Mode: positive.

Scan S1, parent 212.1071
strong (40-100%): 69.0705 [C5H9+] 81.0705 [C6H9+] 83.0861 149.1326 166.1591 181.0649 [C13H9O+ (loss of CH5N)]. medium (10-40%): 57.0706 [C4H9+] 67.0549 [C5H7+] 93.0704 [C7H9+] 97.0653 [C6H9O+] 107.0859 [C8H11+] 111.0809 167.1432 212.1069 [precursor].
Result: Composition C14H14NO+; not identified further. tR 6.0 min.

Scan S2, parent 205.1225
strong (40-100%): 145.1012 [C11H13+ (loss of C2H4O2)] 159.1171 [C12H15+ (loss of CH2O2)] 161.0961 [C11H13O+ (loss of C2H4O)] 205.1218 [precursor]. medium (10-40%): 105.0703 [C8H9+] 119.0860 [C9H11+ (loss of C4H6O2)] 121.0653 [C8H9O+ (loss of C5H8O)] 131.0858 [C10H11+ (loss of C3H6O2)] 133.1016 [C10H13+ (loss of C3H4O2)] 135.0804 [C9H11O+ (loss of C4H6O)] 143.0858 [C11H11+ (loss of C2H6O2)] 159.0807 [C11H11O+ (loss of C2H6O)] 163.1113 187.1118 [C13H15O+ (loss of H2O)].
Result: Composition C13H17O2+; not identified further. tR 5.5 min.

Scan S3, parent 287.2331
strong (40-100%): 252.1960 [C15H26NO2+ (loss of H2O + NH3)] 270.2065 [C15H28NO3+ (loss of NH3)]. medium (10-40%): 62.0608 [C2H8NO+] 180.1746 [C12H22N+] 226.1807 [C13H24NO2+ (loss of C2H7NO)] 241.1235 269.2226 [C15H29N2O2+ (loss of H2O)]. weak (0-10%): 81.0703 [C6H9+] 157.1014 [C12H13+] 171.1173 199.1117 213.1278 227.1080 241.1589.
Result: Likely formula C15H30N2O3 ([M+H]+, ion C15H31N2O3+). tR 5.4 min.
Candidates for C15H30N2O3 [M+H]+, with the chance of each: 0.13 NC(=O)CCCCCCCCCCCC(=O)NCCO (in silico); 0.87 other

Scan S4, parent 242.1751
strong (40-100%): 161.1326 [C12H17+ (loss of CH7NO3)] 179.1434 [C12H19O+ (loss of CH5NO2)] 189.1277 [C13H17O+ (loss of 2 H2O + NH3)]. medium (10-40%): 81.0705 [C6H9+] 95.0860 [C7H11+] 105.0704 [C8H9+] 119.0861 [C9H11+] 123.0807 [C8H11O+] 133.1012 [C10H13+] 137.1328 [C10H17+] 147.1170 [C11H15+ (loss of C2H9NO3)] 171.1171 [C13H15+ (loss of H9NO3)] 207.1382 [C13H19O2+ (loss of H2O + NH3)] 242.1756 [precursor].
Result: Composition C13H24NO3+; not identified further. tR 5.7 min.

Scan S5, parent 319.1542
strong (40-100%): 157.1014 [C12H13+] 159.1168 [C12H15+] 171.1170 [C13H15+] 185.1326 [C14H17+] 213.1271 227.1434 [C16H19O+ (loss of C2H4O4)] 255.1382 [C17H19O2+ (loss of CH2O2 + H2O)] 273.1491 [C17H21O3+ (loss of CH2O2)] 301.1444 [C18H21O4+ (loss of H2O)] 319.1547 [precursor]. medium (10-40%): 185.0966 [C13H13O+] 213.0914 [C14H13O2+] 245.1542 [C16H21O2+ (loss of C2H2O3)] 259.1335 [C16H19O3+ (loss of C2H4O2)].
Result: Composition C18H23O5+; not identified further. tR 5.4 min.

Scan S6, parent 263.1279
strong (40-100%): 121.0651 [C8H9O+] 151.0756 [C9H11O2+] 189.1274 [C13H17O+ (loss of C2H2O3)] 217.1227 [C14H17O2+ (loss of CH2O2)]. medium (10-40%): 83.0498 [C5H7O+] 105.0703 [C8H9+] 133.0650 [C9H9O+] 135.0807 [C9H11O+] 157.1013 [C12H13+] 171.1169 [C13H15+ (loss of C2H4O4)] 175.1120 [C12H15O+ (loss of C3H4O3)] 193.1225 [C12H17O2+ (loss of C3H2O2)] 199.1112 263.1301 [precursor].
Result: Composition C15H19O4+; not identified further. tR 5.6 min.

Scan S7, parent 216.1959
strong (40-100%): 69.0705 [C5H9+] 81.0704 [C6H9+] 83.0861 [C6H11+] 86.0969 97.1016 [C7H13+] 128.1072 163.1483 [C12H19+ (loss of 2 H2O + NH3)] 170.1178 181.1586 [C12H21O+ (loss of H2O + NH3)]. medium (10-40%): 55.0549 [C4H7+] 95.0860 [C7H11+] 97.0653 [C6H9O+] 107.0859 [C8H11+] 121.1015 [C9H13+ (loss of C3H13NO2)].
Result: Composition C12H26NO2+; not identified further. tR 6.1 min.

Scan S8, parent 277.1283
strong (40-100%): 157.0497 [C7H9O4+]. medium (10-40%): 129.0184 [C5H5O4+] 133.0497 [C5H9O4+]. weak (0-10%): 105.0187 [C3H5O4+] 111.0080 [C5H3O3+] 115.0393 [C5H7O3+] 139.0029 157.0147.
Result: C12H20O7, seen as [M+H]+. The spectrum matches Triethyl citrate, CCOC(=O)CC(O)(CC(=O)OCC)C(=O)OCC (MSI level 2). Compound class: Carboxylic acids and derivatives. tR 6.0 min.

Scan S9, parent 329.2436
strong (40-100%): 114.0917 [C6H12NO+] 170.1542 [C10H20NO+] 198.1492 [C11H20NO2+]. medium (10-40%): 88.1127 [C5H14N+]. weak (0-10%): 69.0706 71.0862 [C5H11+] 74.0971 96.0812 [C6H10N+] 111.0445 214.1436 [C11H20NO3+] 242.1392 [C12H20NO4+ (loss of C5H13N)] 283.1336 283.1700 329.2446 [precursor].
Result: Likely formula C17H32N2O4 ([M+H]+, ion C17H33N2O4+). Likely class: Fatty Acyls. tR 5.5 min.
Candidates for C17H32N2O4 [M+H]+, with the chance of each: 0.21 CCCCCNC(=O)CCCCC(=O)NCCCCCC(=O)O (in silico); 0.79 other

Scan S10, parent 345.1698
strong (40-100%): 281.1541 [C19H21O2+ (loss of CH2O2 + H2O)] 299.1650 [C19H23O3+ (loss of CH2O2)] 327.1595 [C20H23O4+ (loss of H2O)] 345.1710 [precursor]. medium (10-40%): 74.0970 169.1011 [C13H13+] 183.1173 [C14H15+] 211.1126 [C15H15O+] 225.1270 239.1068 [C16H15O2+] 253.1228 [C17H17O2+ (loss of C3H8O3)] 253.1572 299.1281 [C18H19O4+ (loss of C2H6O)] 309.1476.
Result: Composition C20H25O5+; not identified further. tR 5.4 min.

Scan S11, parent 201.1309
strong (40-100%): 77.0062 [C2H5OS+] 201.1307 [precursor]. medium (10-40%): 95.0860 [C7H11+]. weak (0-10%): 57.0706 [C4H9+] 69.0705 [C5H9+] 81.0704 [C6H9+] 83.0861 [C6H11+] 109.1014 [C8H13+ (loss of C3H8OS)] 125.1327 [C9H17+ (loss of C2H4OS)] 145.1012 151.1483 [C11H19+ (loss of H2OS)] 155.0851 159.1169 173.0963.
Result: Composition C11H21OS+; not identified further. tR 6.2 min.

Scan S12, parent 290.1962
strong (40-100%): 118.0866 [C5H12NO2+] 146.0812 [C6H12NO3+] 171.1381 [C10H19O2+]. medium (10-40%): 56.0501 [C3H6N+] 57.0706 [C4H9+] 74.0606 [C3H8NO+] 100.0760 [C5H10NO+] 164.0919 [C6H14NO4+]. weak (0-10%): 102.0555 [C4H8NO2+] 128.0711 143.0865 184.1201 244.1406 272.1331.
Result: Likely formula C14H27NO5 ([M+H]+, ion C14H28NO5+). Likely class: Carboxylic acids and derivatives. tR 5.3 min.

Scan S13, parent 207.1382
strong (40-100%): 123.0807 [C8H11O+ (loss of C5H8O)] 207.1375 [precursor]. medium (10-40%): 83.0496 [C5H7O+] 95.0859 [C7H11+] 105.0704 [C8H9+] 119.0858 [C9H11+ (loss of C4H8O2)] 133.1012 [C10H13+ (loss of C3H6O2)] 147.1169 [C11H15+ (loss of C2H4O2)] 149.0961 [C10H13O+ (loss of C3H6O)] 161.0960 [C11H13O+ (loss of C2H6O)] 161.1325 [C12H17+ (loss of CH2O2)] 189.1275 [C13H17O+ (loss of H2O)]. weak (0-10%): 121.1012 [C9H13+ (loss of C4H6O2)] 171.1169 [C13H15+ (loss of 2 H2O)].
Result: Composition C13H19O2+; not identified further. tR 5.4 min.
Candidates for C13H18O2 [M+H]+, with the chance of each: 0.08 4-Oxo-b-ionone, CC(=O)C=CC1=C(C)C(=O)CCC1(C)C; 0.05 3,5,5-trimethyl-4-[(E)-3-oxobut-1-enyl]cyclohex-2-en-1-one, CC(=O)C=CC1C(C)=CC(=O)CC1(C)C; 0.05 CC1=CCC2(O1)C(C)=CC(=O)CC2(C)C; 0.82 other

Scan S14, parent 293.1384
strong (40-100%): 101.0602 [C5H9O2+]. medium (10-40%): 133.1015 [C10H13+] 145.1011 [C11H13+] 159.1172 [C12H15+] 173.0965 [C12H13O+] 187.1118 [C13H15O+] 201.1271 215.1064 218.0591 [C12H10O4+•] 229.1220 247.1326 257.1259 275.1273 293.1392 [precursor].
Result: Composition C16H21O5+; not identified further. tR 5.3 min.

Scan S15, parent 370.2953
strong (40-100%): 72.0814 [C4H10N+] 370.2954 [precursor]. medium (10-40%): 74.0971 81.0704 [C6H9+] 123.1171 [C9H15+]. weak (0-10%): 57.0706 [C4H9+] 95.0862 [C7H11+] 98.0968 [C6H12N+] 154.1592 [C10H20N+ (piece *C1CC(C)(C)N(C)C(C)(C)C1)].
Result: Neutral formula C21H39NO4 ([M+H]+); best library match Methyl 1,2,2,6,6-pentamethyl-4-piperidinyl sebacate, SMILES COC(=O)CCCCCCCCC(=O)OC1CC(C)(C)N(C)C(C)(C)C1. Stereochemistry is not determined. tR 6.0 min.

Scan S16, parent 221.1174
strong (40-100%): 112.0219 161.0962 [C11H13O+ (loss of C2H4O2)] 203.1065 [C13H15O2+ (loss of H2O)]. medium (10-40%): 83.0497 [C5H7O+] 85.0290 [C4H5O2+] 119.0859 [C9H11+] 133.1014 [C10H13+ (loss of C3H4O3)] 137.0962 [C9H13O+ (loss of C4H4O2)] 147.0811 [C10H11O+ (loss of C3H6O2)] 163.0755 [C10H11O2+ (loss of C3H6O)] 165.0549 [C9H9O3+ (loss of C4H8)] 175.1117 [C12H15O+ (loss of CH2O2)] 179.1076 [C11H15O2+ (loss of C2H2O)] 221.1148.
Result: Composition C13H17O3+; not identified further. tR 5.8 min.

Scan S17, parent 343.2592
strong (40-100%): 114.0917 [C6H12NO+]. medium (10-40%): 146.1176 [C7H16NO2+] 242.1751 [C13H24NO3+] 259.2017 [C13H27N2O3+ (loss of C5H8O)]. weak (0-10%): 69.0705 [C5H9+] 97.0652 129.0912 [C7H13O2+] 197.1650 227.1755 228.1596 241.1911 343.2592 [precursor].
Result: Likely formula C18H34N2O4 ([M+H]+, ion C18H35N2O4+). Likely class: Fatty Acyls. tR 6.2 min.

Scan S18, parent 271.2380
strong (40-100%): 114.0916 [C6H12NO+] 170.1540 [C10H20NO+] 187.1808 [C10H23N2O+ (loss of C5H8O)]. medium (10-40%): 57.0706 [C4H9+] 74.0970 [C4H12N+] 183.1174 271.2387 [precursor]. weak (0-10%): 169.1007 169.1702 [C10H21N2+] 176.1201 211.1114 211.1481 217.8859 225.1269.
Result: Likely formula C15H30N2O2 ([M+H]+, ion C15H31N2O2+). Likely class: Fatty Acyls. tR 6.1 min.
Candidates for C15H30N2O2 [M+H]+, with the chance of each: 0.08 CC(C)CNC(=O)CCCCCNC(=O)CC(C)C (in silico); 0.04 CCCCNC(=O)CCCCCNC(=O)CCCC (in silico); 0.88 other

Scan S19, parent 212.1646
strong (40-100%): 69.0705 [C5H9+] 81.0705 [C6H9+] 83.0861 [C6H11+] 93.0704 [C7H9+] 149.1326 [C11H17+ (loss of CH5NO2)] 166.1592 [C11H20N+ (loss of CH2O2)] 212.1647 [precursor]. medium (10-40%): 67.0549 [C5H7+] 97.0652 [C6H9O+] 100.0762 107.0859 [C8H11+] 111.0808 [C7H11O+] 121.1015 [C9H13+ (loss of C3H9NO2)] 167.1434 [C11H19O+ (loss of CH3NO)].
Result: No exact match. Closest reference: Dodecanedioic acid, O=C(O)CCCCCCCCCCC(=O)O ([M+H-H2O]+ 213.1485), shifted by -0.9840 (+HN -O). Ion formula C12H22NO2+. Reads as O replaced by NH (such as acid to amide). The link is tentative. tR 6.0 min.

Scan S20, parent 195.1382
strong (40-100%): 121.1015 [C9H13+ (loss of C3H6O2)] 137.0963 [C9H13O+ (loss of C3H6O)]. medium (10-40%): 57.0706 [C4H9+] 85.0653 [C5H9O+] 93.0704 [C7H9+] 107.0859 [C8H11+ (loss of C4H8O2)] 109.1015 [C8H13+ (loss of C4H6O2)] 111.0811 [C7H11O+ (loss of C5H8O)] 119.0861 [C9H11+ (loss of C3H8O2)] 135.0807 [C9H11O+ (loss of C3H8O)] 135.1170 [C10H15+ (loss of C2H4O2)] 149.1329 [C11H17+ (loss of CH2O2)] 177.1275 [C12H17O+ (loss of H2O)] 195.1382 [precursor].
Result: Composition C12H19O2+; not identified further. tR 6.0 min.

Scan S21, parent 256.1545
strong (40-100%): 96.0812 [C6H10N+] 114.0917 [C6H12NO+]. medium (10-40%): 69.0706 [C5H9+] 129.0911 [C7H13O2+] 178.1228 [C11H16NO+ (loss of C2H6O3)] 206.1178 [C12H16NO2+ (loss of CH6O2)] 218.9245 224.1281 [C12H18NO3+ (loss of CH4O)] 228.1605 [C12H22NO3+ (loss of CO)]. weak (0-10%): 55.0550 [C4H7+] 97.0651 [C6H9O+] 156.1210 180.1377 210.0544.
Result: Composition C13H22NO4+; not identified further. Likely class: Fatty Acyls. tR 5.4 min.

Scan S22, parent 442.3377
strong (40-100%): 59.0498 [C3H7O+] 74.0970. medium (10-40%): 117.0913 [C6H13O2+]. weak (0-10%): 57.0342 [C3H5O+] 57.0706 [C4H9+] 175.1330 [C9H19O3+].
Result: Composition C21H48NO8+; not identified further. Likely class: Organooxygen compounds. tR 6.2 min.

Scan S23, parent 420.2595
strong (40-100%): 74.0971 89.0603 [C4H9O2+] 121.0651 [C8H9O+]. medium (10-40%): 57.0705 [C4H9+] 93.0706 [C7H9+] 133.0860 [C6H13O3+] 165.0912 [C10H13O2+]. weak (0-10%): 71.0862 [C5H11+] 112.0525 147.0810 [C10H11O+] 149.0239 164.0708 [C9H10NO2+] 182.0812 209.1169.
Result: Composition C20H38NO8+; not identified further. Likely class: Phenol ethers. tR 6.0 min.

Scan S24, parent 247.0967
strong (40-100%): 159.0806 [C11H11O+ (loss of C3H4O3)] 187.0754 [C12H11O2+ (loss of C2H4O2)] 188.0834 [C12H12O2+•] 215.0706 [C13H11O3+ (loss of CH4O)] 247.0966 [precursor]. medium (10-40%): 121.0288 [C7H5O2+] 131.0857 [C10H11+] 135.0806 [C9H11O+] 145.0647 [C10H9O+] 187.1115 191.1065 [C12H15O2+ (loss of C2O2)] 201.1274 219.1013 233.0813 [C13H13O4+ (loss of CH2)].
Result: Composition C14H15O4+; not identified further. Possibly formed in the source. tR 5.4 min.

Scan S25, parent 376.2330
strong (40-100%): 89.0602 [C4H9O2+] 121.0651 [C8H9O+]. medium (10-40%): 74.0971 93.0704 [C7H9+] 133.0861 [C6H13O3+] 165.0910 [C10H13O2+] 217.9861. weak (0-10%): 91.0546 [C7H7+] 95.0859 [C7H11+] 135.0798 147.0802 [C10H11O+] 177.1115 209.1160 358.1684.
Result: Composition C18H34NO7+; not identified further. Likely class: Phenol ethers. tR 5.8 min.

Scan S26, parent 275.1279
strong (40-100%): 229.1224 [C15H17O2+ (loss of CH2O2)]. medium (10-40%): 145.0651 [C10H9O+] 145.1017 [C11H13+] 159.1172 [C12H15+] 173.0600 [C11H9O2+] 173.0968 [C12H13O+] 175.0754 [C11H11O2+] 183.1168 [C14H15+ (loss of C2H4O4)] 187.1118 [C13H15O+ (loss of C3H4O3)] 201.1271 215.1062 229.1595 257.1182 [C16H17O3+ (loss of H2O)] 275.1295 [precursor].
Result: Composition C16H19O4+; not identified further. tR 6.2 min.

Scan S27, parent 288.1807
strong (40-100%): 114.0917 [C6H12NO+]. medium (10-40%): 69.0705 [C5H9+] 96.0813 [C6H10N+] 111.0444 [C6H7O2+] 129.0912 [C7H13O2+] 146.1176 [C7H16NO2+] 206.1177 [C12H16NO2+ (loss of C2H10O3)] 224.1282 [C12H18NO3+ (loss of C2H8O2)] 228.1596 [C12H22NO3+ (loss of C2H4O2)] 256.1543 [C13H22NO4+ (loss of CH4O)]. weak (0-10%): 97.0653 [C6H9O+] 115.0757 [C6H11O2+] 143.0706 178.1228 [C11H16NO+].
Result: Likely formula C14H25NO5 ([M+H]+, ion C14H26NO5+). Likely class: Fatty Acyls. tR 5.4 min.
Candidates for C14H25NO5 [M+H]+, with the chance of each: 0.10 COC(=O)CCCCCNC(=O)CCCCCC(=O)O (in silico); 0.05 COC(=O)CCCCCNC(=O)CCCCC(=O)OC (in silico); 0.85 other

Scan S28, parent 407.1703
strong (40-100%): 89.0603 [C4H9O2+]. medium (10-40%): 74.0970 81.0703 [C6H9+] 83.0496 [C5H7O+] 87.0445 [C4H7O2+] 99.0808 [C6H11O+] 133.0860 [C6H13O3+] 157.1012 [C12H13+] 217.9454 297.1475 325.1433 343.1538 389.1599 [C21H25O7+ (loss of H2O)] 407.1731 [precursor].
Result: Likely formula C21H26O8 ([M+H]+, ion C21H27O8+). tR 5.3 min.

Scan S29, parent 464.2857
strong (40-100%): 74.0970. medium (10-40%): 89.0603 [C4H9O2+] 121.0651 [C8H9O+] 165.0911 [C10H13O2+] 217.8454. weak (0-10%): 57.0705 [C4H9+] 76.9513 87.0445 91.0546 93.0702 [C7H9+] 133.0863 [C6H13O3+] 147.0802 209.1165.
Result: Composition C22H42NO9+; not identified further. Likely class: Phenol ethers. tR 6.1 min.

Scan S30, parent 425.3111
strong (40-100%): 59.0498 [C3H7O+]. medium (10-40%): 74.0971 117.0913 [C6H13O2+]. weak (0-10%): 57.0342 [C3H5O+] 217.9303.
Result: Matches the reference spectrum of PPG (7). Formula C21H44O8, ion [M+H]+, structure CC(O)COC(C)COC(C)COC(C)COC(C)COC(C)COC(C)CO. Compound class: Organic oxygen compounds > Organooxygen compounds. tR 6.2 min.

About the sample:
Source given for the study: environmental samples
Acquired on: Q Exactive HF
Study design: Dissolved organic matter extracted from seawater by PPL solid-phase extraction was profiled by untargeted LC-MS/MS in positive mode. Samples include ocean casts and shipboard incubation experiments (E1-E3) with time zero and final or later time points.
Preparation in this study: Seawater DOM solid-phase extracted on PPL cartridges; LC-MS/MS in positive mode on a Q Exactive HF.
Run details: extract: PPL solid-phase extraction; method: LC-MS/MS positive mode, Q Exactive HF; setting: incubation experiment E1; material: seawater dissolved organic matter
Title: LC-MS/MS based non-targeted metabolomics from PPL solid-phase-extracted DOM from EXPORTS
